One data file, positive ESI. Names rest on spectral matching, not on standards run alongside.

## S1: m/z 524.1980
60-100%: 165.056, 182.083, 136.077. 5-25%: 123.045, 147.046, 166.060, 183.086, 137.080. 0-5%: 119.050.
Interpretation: Not annotated. tR 0.4 min.

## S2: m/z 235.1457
60-100%: 147.045 [C9H7O2+ (C4H12N2 lost)]. 25-60%: 119.050 [C8H7O+]. 5-25%: 91.055 [C7H7+], 148.049. 0-5%: 120.054.
Interpretation: Likely formula C13H18N2O2 ([M+H]+, ion C13H19N2O2+). Likely class: Cinnamic acids and derivatives. Confidence 1.00. tR 0.8 min.
Structure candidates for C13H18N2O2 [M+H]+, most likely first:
  Coumaroyl putrescin, NCCCCNC(=O)C=Cc1ccc(O)cc1, p=0.30
  none of these, p=0.70

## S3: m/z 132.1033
60-100%: 86.098 [C5H12N+ (CH2O2 lost)]. 5-25%: 130.066, 77.041, 69.070 [C5H9+ (CH5NO2 lost)], 84.082 [C5H10N+ (CH4O2 lost)], 112.021.
Interpretation: Likely formula C6H13NO2 ([M+H]+, ion C6H14NO2+). Likely class: Carboxylic acids and derivatives. Confidence 0.99. tR 0.4 min.
Structure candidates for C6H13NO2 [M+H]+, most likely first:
  Leucine, CC(C)CC(N)C(=O)O, p=0.30
  Norleucine, CCCCC(N)C(=O)O, p=0.09
  Isoleucine, CCC(C)C(N)C(=O)O, p=0.04
  none of these, p=0.57

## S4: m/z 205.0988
60-100%: 118.066 [C8H8N+ (piece *c1c[nH]c2ccccc12)], 146.061 [C9H8NO+ (C2H5NO lost)]. 25-60%: 143.074, 144.082 [C10H10N+ (CH3NO2 lost)], 132.082 [C9H10N+ (piece *Cc1c[nH]c2ccccc12)]. 5-25%: 142.067 [C10H8N+ (CH5NO2 lost)], 115.056 [C9H7+ (C2H6N2O2 lost)], 117.059, 130.066 [C9H8N+ indolylmethyl (quinolinium)], 170.062 [C11H8NO+ (H2O + NH3 lost)], 159.093 [C10H11N2+ tryptophan immonium], 188.072 [C11H10NO2+ (NH3 lost)], 91.055 [C7H7+], 147.065, 119.069. 0-5%: 145.085, 155.062.
Interpretation: [M+H]+, C11H12N2O2, NC(Cc1c[nH]c2ccccc12)C(=O)O, Tryptophan [level 2]. Compound class: Organoheterocyclic compounds / Indoles and derivatives. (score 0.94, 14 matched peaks). tR 1.0 min.

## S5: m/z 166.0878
60-100%: 120.082 [C8H10N+ phenylalanine immonium], 103.056 [C8H7+ (CH5NO2 lost)]. 5-25%: 121.085, 91.056 [C7H7+ benzyl/tropylium], 104.059, 93.071 [C7H9+ (piece *Cc1ccccc1)], 77.040. 0-5%: 79.055 [C6H7+ (piece *c1ccccc1)].
Interpretation: C9H11NO2, seen as [M+H]+. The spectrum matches Phenylalanine, c1cccc(CC(N)C(=O)O)c1 (MSI level 2). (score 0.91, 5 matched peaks). tR 0.5 min.

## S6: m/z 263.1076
60-100%: 117.038 [C5H9OS+]. 5-25%: 76.023 [C2H6NS+], 85.066 [C5H9O+], 162.024 [C5H8NO3S+], 116.018 [C4H6NOS+], 118.042, 142.069 [C7H12NS+]. 0-5%: 144.014 [C5H6NO2S+], 125.044 [C7H9S+], 245.098.
Interpretation: Likely formula C10H18N2O4S ([M+H]+, ion C10H19N2O4S+). Likely class: Carboxylic acids and derivatives. Confidence 0.94. tR 0.6 min.

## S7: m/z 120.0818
60-100%: 103.056 [C8H7+ (NH3 lost)]. 25-60%: 91.056 [C7H7+ (CH3N lost)], 77.040 [C6H5+ (C2H5N lost)]. 5-25%: 105.046, 95.050, 104.059, 118.065, 120.081 [precursor], 102.047. 0-5%: 93.070 [C7H9+ (HCN lost)], 78.042, 81.035, 117.057.
Interpretation: Ion formula C8H10N+; adduct and structure open. Confidence 1.00. Possibly an in-source product of S5. tR 0.5 min.

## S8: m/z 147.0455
60-100%: 91.055 [C7H7+ (C2O2 lost)]. 25-60%: 65.040 [C5H5+ (C4H2O2 lost)]. 5-25%: 119.051 [C8H7O+ (CO lost)], 147.045 [precursor], 128.051, 92.060, 101.041. 0-5%: 115.055.
Interpretation: Ion formula C9H7O2+; adduct and structure open. May be an in-source fragment. Confidence 1.00. tR 0.9 min.

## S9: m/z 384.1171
60-100%: 252.074. 5-25%: 162.079, 192.053, 136.063, 161.061, 188.057, 234.064, 206.067 [C7H12NO6+], 193.015, 253.078, 220.118. 0-5%: 384.117 [precursor], 163.083, 133.066, 167.071.
Interpretation: [M+H]+ of C14H17N5O8. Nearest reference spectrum S-N6-succinyladenosine, O=C(O)CC(Nc1ncnc2c1ncn2C1OC(CO)C(O)C1O)C(=O)O; the fit is partial, so an isomer is as likely. Belongs to Nucleosides, nucleotides, and analogues / Purine nucleosides. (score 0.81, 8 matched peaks). tR 0.7 min.

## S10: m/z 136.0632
60-100%: 119.037 [C5H3N4+ (NH3 lost)]. 25-60%: 136.063 [precursor]. 5-25%: 92.026 [C4H2N3+ (CH4N2 lost)], 120.039, 94.041 [C4H4N3+ (CH2N2 lost)]. 0-5%: 109.052 [C4H5N4+ (HCN lost)].
Interpretation: Neutral formula C5H5N5 ([M+H]+); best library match Adenine, SMILES n1cnc(N)c2nc[nH]c12. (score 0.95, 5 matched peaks). tR 0.3 min.

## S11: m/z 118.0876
60-100%: 118.087 [precursor]. 5-25%: 70.066 [C4H8N+ (CH4O2 lost)], 58.069, 72.083 [C4H10N+ (CH2O2 lost)]. 0-5%: 102.054.
Interpretation: Ion formula C5H12NO2+; adduct and structure open. Confidence 1.00. tR 0.3 min.

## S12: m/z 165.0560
60-100%: 95.051 [C6H7O+ (C3H2O2 lost)]. 25-60%: 91.056 [C7H7+ (C2H2O3 lost)], 123.045 [C7H7O2+ (C2H2O lost)], 119.051 [C8H7O+ (CH2O2 lost)]. 5-25%: 77.040 [C6H5+ (C3H4O3 lost)], 105.046, 96.054, 120.055, 103.055 [C8H7+ (CH2O3 lost)]. 0-5%: 94.043, 109.065 [C7H9O+ (C2O2 lost)], 65.041, 147.047.
Interpretation: Ion formula C9H9O3+; adduct and structure open. Confidence 1.00. tR 0.3 min.

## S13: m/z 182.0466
60-100%: 136.041 [C7H6NO2+ (CH2O2 lost)]. 5-25%: 109.031 [C6H5O2+ (C2H3NO2 lost)], 164.035 [C8H6NO3+ (H2O lost)], 113.964, 97.970, 137.045, 81.035 [C5H5O+], 123.081, 91.055 [C7H7+ (CHNO4 lost)], 108.044, 134.097. 0-5%: 115.056, 99.949, 84.084, 95.053.
Interpretation: Likely formula C8H7NO4 ([M+H]+, ion C8H8NO4+). Confidence 0.96. tR 0.9 min.

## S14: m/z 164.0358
60-100%: 136.041 [C7H6NO2+ (CO lost)]. 25-60%: 81.035 [C5H5O+ (C3HNO2 lost)]. 5-25%: 109.029 [C6H5O2+ (C2HNO lost)], 108.045 [C6H6NO+ (C2O2 lost)], 137.045, 127.040. 0-5%: 108.022.
Interpretation: Ion formula C8H6NO3+; adduct and structure open. Confidence 0.99. tR 0.8 min.

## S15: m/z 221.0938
60-100%: 130.066 [C9H8N+ (C2H5NO3 lost)], 132.046 [C8H6NO+ (C3H7NO2 lost)], 158.062 [C10H8NO+ (CH5NO2 lost)]. 25-60%: 157.077 [C10H9N2+ (CH2O2 + H2O lost)]. 5-25%: 131.069, 104.052 [C7H6N+], 133.049, 175.088 [C10H11N2O+ (CH2O2 lost)]. 0-5%: 203.082.
Interpretation: Ion formula C11H13N2O3+; adduct and structure open. Likely class: Indoles and derivatives. Confidence 1.00. tR 0.4 min.

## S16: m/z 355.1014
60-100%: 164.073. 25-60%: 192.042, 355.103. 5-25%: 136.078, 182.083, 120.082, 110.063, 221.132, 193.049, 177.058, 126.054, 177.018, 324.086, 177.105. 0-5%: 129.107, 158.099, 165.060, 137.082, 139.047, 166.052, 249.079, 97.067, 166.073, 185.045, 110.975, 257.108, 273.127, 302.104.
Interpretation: No confident match or formula. tR 0.7 min.

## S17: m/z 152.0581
60-100%: 135.031 [C5H3N4O+ (NH3 lost)]. 25-60%: 110.036 [C4H4N3O+ (CH2N2 lost)]. 5-25%: 152.058 [precursor], 109.053 [C4H5N4+ (HNCO lost)], 136.034. 0-5%: 128.048, 134.048 [C5H4N5+ (H2O lost)], 107.037.
Interpretation: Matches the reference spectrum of guanine. Formula C5H5N5O, ion [M+H]+, structure Nc1nc(=O)c2[nH]cnc2[nH]1. (Imidazopyrimidines). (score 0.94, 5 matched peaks). tR 0.4 min.

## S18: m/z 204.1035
60-100%: 147.045 [C9H7O2+ (C3H7N lost)]. 25-60%: 119.050 [C8H7O+ (C4H7NO lost)]. 5-25%: 91.056 [C7H7+], 148.050. 0-5%: 204.102 [precursor].
Interpretation: Ion formula C12H14NO2+; adduct and structure open. Confidence 0.99. tR 0.8 min.

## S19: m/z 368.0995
60-100%: 206.046 [C10H8NO4+]. 25-60%: 178.051 [C9H8NO3+], 160.041 [C9H6NO2+]. 5-25%: 188.037 [C10H6NO3+], 207.049, 179.055. 0-5%: 145.030 [C9H5O2+], 177.056, 132.045.
Interpretation: Likely formula C16H17NO9 ([M+H]+, ion C16H18NO9+). Confidence 0.98. tR 0.7 min.
Structure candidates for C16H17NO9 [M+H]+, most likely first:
  Xanthurenate-8-O-glucoside, O=C(O)c1cc(O)c2cccc(OC3OC(CO)C(O)C(O)C3O)c2n1, p=0.16
  none of these, p=0.84

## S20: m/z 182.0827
60-100%: 91.056 [C7H7+ benzyl/tropylium]. 25-60%: 119.051 [C8H7O+ (CH5NO2 lost)], 136.077 [C8H10NO+ tyrosine immonium], 95.050 [C6H7O+ (piece *c1ccc(O)cc1)], 123.046 [C7H7O2+ (C2H5NO lost)]. 5-25%: 107.050 [C7H7O+ hydroxybenzyl], 92.059, 118.067 [C8H8N+ (CH2O2 + H2O lost)], 77.040 [C6H5+ phenyl]. 0-5%: 120.054, 137.080, 147.045 [C9H7O2+ (H2O + NH3 lost)], 103.056 [C8H7+ (CH5NO3 lost)], 124.049.
Interpretation: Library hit: Tyrosine; C9H11NO3; [M+H]+; NC(Cc1ccc(O)cc1)C(=O)O. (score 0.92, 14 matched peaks). tR 0.3 min.

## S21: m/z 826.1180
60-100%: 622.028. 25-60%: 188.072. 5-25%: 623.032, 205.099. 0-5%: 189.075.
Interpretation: Unassigned. tR 1.0 min.

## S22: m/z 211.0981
60-100%: 167.072 [C9H11O3+ (C2H4O lost)]. 25-60%: 123.045 [C7H7O2+ (C4H8O2 lost)]. 5-25%: 121.066 [C8H9O+ (C3H6O3 lost)], 103.056 [C8H7+], 151.040 [C8H7O3+ (C3H8O lost)], 168.076, 166.063, 165.055 [C9H9O3+ (C2H6O lost)], 137.061 [C8H9O2+ (C3H6O2 lost)], 180.081, 149.061 [C9H9O2+ (C2H6O2 lost)], 91.056 [C7H7+], 152.047, 95.050 [C6H7O+], 106.043, 122.038, 124.053, 181.087 [C10H13O3+ (CH2O lost)]. 0-5%: 78.047, 105.073, 77.040, 133.067.
Interpretation: Ion formula C11H15O4+; adduct and structure open. Confidence 1.00. tR 0.6 min.
Structure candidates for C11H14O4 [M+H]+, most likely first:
  3-(4-hydroxy-3,5-dimethoxyphenyl)propanal, COc1cc(CCC=O)cc(OC)c1O, p=0.15
  none of these, p=0.85

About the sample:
Species: Zea mays
Instrument: maXis
Preparation in this study: Foodomics extraction protocol for silage samples; LC-MS on a maXis QTOF instrument.
Sample: treatment: before ensiling; material: corn silage
Dataset: Corn silage samples 2017-2018
